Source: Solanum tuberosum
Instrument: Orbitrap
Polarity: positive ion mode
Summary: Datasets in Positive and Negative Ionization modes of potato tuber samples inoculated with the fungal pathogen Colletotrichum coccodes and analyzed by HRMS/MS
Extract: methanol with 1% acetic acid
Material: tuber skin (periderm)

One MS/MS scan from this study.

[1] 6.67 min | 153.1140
69.046 (109, C3H5N2+ loss of C4H8N2), 70.066 (312, C4H8N+ loss of C3H5N3), 71.061 (145, C3H7N2+ loss of C4H6N2), 85.077 (203, C4H9N2+ loss of C3H4N2), 89.003 (377), 95.061 (244, C5H7N2+ loss of C2H6N2), 98.008 (501), 101.011 (101), 110.072 (325, C5H8N3+ loss of C2H5N), 111.080 (284), 111.092 (311, C6H11N2+ loss of CH2N2), 112.088 (999, C5H10N3+ loss of C2H3N), 117.960 (473), 118.968 (169), 135.970 (392), 136.087 (225, C7H10N3+ loss of NH3), 140.976 (242), 153.114 (902, C7H13N4+ (precursor))
Call: Ion formula C7H13N4+; adduct and structure open. (p = 0.94)
